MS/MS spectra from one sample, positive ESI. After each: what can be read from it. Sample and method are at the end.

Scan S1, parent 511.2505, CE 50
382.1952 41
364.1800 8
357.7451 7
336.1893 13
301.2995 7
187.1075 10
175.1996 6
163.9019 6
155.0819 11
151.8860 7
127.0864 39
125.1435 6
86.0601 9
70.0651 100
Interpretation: Likely formula C22H34N6O8 ([M+H]+, ion C22H35N6O8+). Class: Polypeptides. Confidence 0.94. RT 8.9 min.
Assigned peaks: 382.1952 C16H26N6O5+•; 187.1075 C8H15N2O3+; 155.0819 C7H11N2O2+; 127.0864 C6H11N2O+; 86.0601 C4H8NO+; 70.0651 C4H8N+
Structure candidates for C22H34N6O8 [M+H]+, most likely first: CC(NC(=O)C1CCCN1C(=O)CNC(=O)C1CC(O)CN1C(=O)C1CCCN1C(=O)CN)C(=O)O 53%; something else 47%

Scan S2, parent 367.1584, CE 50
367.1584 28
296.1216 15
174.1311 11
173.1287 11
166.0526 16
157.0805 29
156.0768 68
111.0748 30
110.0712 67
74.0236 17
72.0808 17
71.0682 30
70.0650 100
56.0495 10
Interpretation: Likely formula C14H24N4O6 ([M+Na]+, ion C14H24N4NaO6+). Class: Polypeptides. This ion alone may not settle the call. Confidence 0.93. RT 9.2 min.
Assigned peaks: 367.1584 C14H24N4NaO6+ (precursor); 296.1216 C11H19N3NaO5+ loss of C3H5NO; 173.1287 C8H17N2O2+; 166.0526 C11H6N2+•; 156.0768 C6H10N3O2+; 110.0712 C5H8N3+; 74.0236 C2H4NO2+; 72.0808 C4H10N+; 70.0650 C4H8N+; 56.0495 C3H6N+

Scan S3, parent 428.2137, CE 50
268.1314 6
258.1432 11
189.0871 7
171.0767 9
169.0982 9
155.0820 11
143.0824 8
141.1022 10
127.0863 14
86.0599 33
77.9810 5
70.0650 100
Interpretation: Likely formula C18H29N5O7 ([M+H]+, ion C18H30N5O7+). Class: Polypeptides. Confidence 0.90. RT 9.2 min.
Assigned peaks: 189.0871 C7H13N2O4+; 171.0767 C7H11N2O3+; 155.0820 C7H11N2O2+; 143.0824 C6H11N2O2+; 141.1022 C7H13N2O+; 127.0863 C6H11N2O+; 86.0599 C4H8NO+; 70.0650 C4H8N+

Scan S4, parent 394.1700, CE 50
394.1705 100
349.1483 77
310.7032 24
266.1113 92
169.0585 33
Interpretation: Likely formula C15H25N5O6 ([M+Na]+, ion C15H25N5NaO6+). Class: Polypeptides. This ion alone may not settle the call. Confidence 0.91. RT 10.5 min.
Assigned peaks: 394.1705 C15H25N5NaO6+ (precursor); 349.1483 C14H22N4NaO5+ loss of CH3NO; 266.1113 C10H17N3NaO4+; 169.0585 C5H10N2NaO3+

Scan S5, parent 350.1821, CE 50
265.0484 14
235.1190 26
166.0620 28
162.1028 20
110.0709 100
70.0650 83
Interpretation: Likely formula C16H23N5O4 ([M+H]+, ion C16H24N5O4+). Class: Polypeptides. Confidence 1.00. RT 10.6 min.
Assigned peaks: 235.1190 C11H15N4O2+; 166.0620 C9H10O3+•; 162.1028 C9H12N3+; 110.0709 C5H8N3+; 70.0650 C4H8N+
Structure candidates for C16H23N5O4 [M+H]+, most likely first: O=C(NC(Cc1cnc[nH]1)C(=O)N1CCCC1C(=O)O)C1CCCN1 46%; NC(Cc1cnc[nH]1)C(=O)N1CCCC1C(=O)N1CCCC1C(=O)O 22%; something else 32%

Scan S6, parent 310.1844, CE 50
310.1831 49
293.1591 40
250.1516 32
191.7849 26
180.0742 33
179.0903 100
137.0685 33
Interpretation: Likely formula C12H25N5O3 ([M+Na]+, ion C12H25N5NaO3+). Class: Carboxylic acids and derivatives. Confidence 0.94. RT 10.7 min.
Assigned peaks: 310.1831 C12H25N5NaO3+ (precursor); 293.1591 C12H22N4NaO3+ loss of NH3; 250.1516 C11H21N3NaO2+ loss of CH4N2O; 180.0742 C6H11N3NaO2+; 179.0903 C6H12N4NaO+; 137.0685 C5H10N2NaO+

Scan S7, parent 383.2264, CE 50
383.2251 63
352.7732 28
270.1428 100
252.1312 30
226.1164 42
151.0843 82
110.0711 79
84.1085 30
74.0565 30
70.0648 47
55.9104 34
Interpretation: Likely formula C16H32N4O5 ([M+Na]+, ion C16H32N4NaO5+). Class: Polypeptides. Confidence 0.96. RT 11.3 min.
Assigned peaks: 383.2251 C16H32N4NaO5+ (precursor); 270.1428 C10H21N3NaO4+; 252.1312 C10H19N3NaO3+; 226.1164 C8H17N3NaO3+; 151.0843 C6H12N2NaO+; 110.0711 C5H8N3+; 70.0648 C4H8N+
Structure candidates for C16H32N4O5 [M+Na]+, most likely first: Thr-Lys-Ile, CCC(C)C(NC(=O)C(CCCCN)NC(=O)C(N)C(C)O)C(=O)O 6%; Thr-Lys-Leu, CC(C)CC(NC(=O)C(CCCCN)NC(=O)C(N)C(C)O)C(=O)O 4%; something else 90%

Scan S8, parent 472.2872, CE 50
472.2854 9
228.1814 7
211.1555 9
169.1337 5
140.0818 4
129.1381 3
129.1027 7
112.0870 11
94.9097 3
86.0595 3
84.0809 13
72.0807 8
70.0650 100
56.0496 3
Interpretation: Ion formula C20H38N7O6+; adduct and structure open. Confidence 0.91. RT 11.6 min.
Assigned peaks: 472.2854 C20H38N7O6+ (precursor); 228.1814 C10H22N5O+; 211.1555 C10H19N4O+; 169.1337 C9H17N2O+; 140.0818 C6H10N3O+; 129.1027 C6H13N2O+; 112.0870 C5H10N3+; 84.0809 C5H10N+; 72.0807 C4H10N+; 70.0650 C4H8N+

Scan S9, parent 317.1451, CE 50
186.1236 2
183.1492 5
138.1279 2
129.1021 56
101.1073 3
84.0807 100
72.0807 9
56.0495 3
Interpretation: Ion formula C12H21N4O6+; adduct and structure open. This ion alone may not settle the call. Confidence 0.92. RT 11.7 min.
Assigned peaks: 183.1492 C10H19N2O+; 129.1021 C6H13N2O+; 84.0807 C5H10N+; 72.0807 C4H10N+

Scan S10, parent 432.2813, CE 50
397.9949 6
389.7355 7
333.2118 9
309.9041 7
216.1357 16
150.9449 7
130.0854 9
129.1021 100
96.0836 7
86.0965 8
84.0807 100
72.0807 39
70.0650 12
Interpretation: Likely formula C19H37N5O6 ([M+H]+, ion C19H38N5O6+). Class: Polypeptides. Confidence 0.95. RT 11.8 min.
Assigned peaks: 130.0854 C6H12NO2+; 129.1021 C6H13N2O+; 86.0965 C5H12N+; 84.0807 C5H10N+; 72.0807 C4H10N+; 70.0650 C4H8N+

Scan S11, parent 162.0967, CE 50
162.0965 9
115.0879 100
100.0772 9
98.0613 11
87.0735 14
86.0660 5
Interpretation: No annotation. RT 12.0 min.

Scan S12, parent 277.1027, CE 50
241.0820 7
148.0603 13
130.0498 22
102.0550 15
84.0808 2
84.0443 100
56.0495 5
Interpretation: Likely formula C10H16N2O7 ([M+H]+, ion C10H17N2O7+). Class: Carboxylic acids and derivatives. Confidence 0.93. RT 12.4 min.
Assigned peaks: 241.0820 C10H13N2O5+ loss of 2 H2O; 148.0603 C5H10NO4+; 130.0498 C5H8NO3+; 102.0550 C4H8NO2+; 84.0443 C4H6NO+; 56.0495 C3H6N+
Structure candidates for C10H16N2O7 [M+H]+, most likely first: Glu-glu, NC(CCC(=O)O)C(=O)NC(CCC(=O)O)C(=O)O 19%; .gamma.-Glutamyl-L-glutamic Acid, NC(CCC(=O)NC(CCC(=O)O)C(=O)O)C(=O)O 4%; something else 77%

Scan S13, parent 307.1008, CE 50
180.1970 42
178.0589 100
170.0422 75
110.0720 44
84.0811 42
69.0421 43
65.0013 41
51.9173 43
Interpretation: Likely formula C11H16N4O5 ([M+Na]+, ion C11H16N4NaO5+). Class: Carboxylic acids and derivatives. This ion alone may not settle the call. Confidence 0.92. RT 13.5 min.
Assigned peaks: 178.0589 C6H9N3NaO2+; 170.0422 C5H9NNaO4+; 110.0720 C5H8N3+; 84.0811 C5H10N+; 65.0013 C4HO+

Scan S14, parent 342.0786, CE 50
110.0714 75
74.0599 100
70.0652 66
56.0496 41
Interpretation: Likely formula C10H19N3O6S2 ([M+H]+, ion C10H20N3O6S2+). Class: Carboxylic acids and derivatives. Confidence 0.95. RT 13.8 min.
Assigned peaks: 110.0714 C5H8N3+; 74.0599 C3H8NO+; 70.0652 C4H8N+; 56.0496 C3H6N+
Structure candidates for C10H19N3O6S2 [M+H]+, most likely first: CC(O)C(N)C(=O)NC(CSSCC(N)C(=O)O)C(=O)O (in silico) 20%; something else 80%

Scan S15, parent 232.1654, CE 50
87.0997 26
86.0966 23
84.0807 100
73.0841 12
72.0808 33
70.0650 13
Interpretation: Ion formula C10H22N3O3+; adduct and structure open. Class: Carboxylic acids and derivatives. Confidence 0.98. RT 13.8 min.
Assigned peaks: 86.0966 C5H12N+; 84.0807 C5H10N+; 72.0808 C4H10N+; 70.0650 C4H8N+

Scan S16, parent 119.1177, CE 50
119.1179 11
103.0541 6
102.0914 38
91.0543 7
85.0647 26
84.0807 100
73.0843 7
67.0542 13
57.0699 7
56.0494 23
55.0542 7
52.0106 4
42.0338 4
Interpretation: Likely formula C5H14N2O ([M+H]+, ion C5H15N2O+). Confidence 0.81. RT 14.9 min.
Assigned peaks: 119.1179 C5H15N2O+ (precursor); 102.0914 C5H12NO+ loss of NH3; 84.0807 C5H10N+ loss of H2O + NH3; 57.0699 C4H9+ loss of CH6N2O; 56.0494 C3H6N+ loss of C2H9NO; 55.0542 C4H7+ loss of CH8N2O
Structure candidates for C5H14N2O [M+H]+, most likely first: 3-Hydroxycadaverine, NCCC(O)CCN 10%; 1,4-diaminopentan-3-ol, CC(N)C(O)CCN 4%; something else 86%

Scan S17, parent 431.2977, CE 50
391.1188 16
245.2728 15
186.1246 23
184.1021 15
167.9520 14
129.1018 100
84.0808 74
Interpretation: Likely formula C19H38N6O5 ([M+H]+, ion C19H39N6O5+). Class: Polypeptides. Confidence 0.93. RT 15.9 min.
Assigned peaks: 129.1018 C6H13N2O+; 84.0808 C5H10N+

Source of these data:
Sample origin: Escherichia coli
Mass spectrometer: Thermo Orbitrap Exploris 240
Time: 4 h
Strain: clinical isolate
Material: culture supernatant
Dose: 4x MIC
Study: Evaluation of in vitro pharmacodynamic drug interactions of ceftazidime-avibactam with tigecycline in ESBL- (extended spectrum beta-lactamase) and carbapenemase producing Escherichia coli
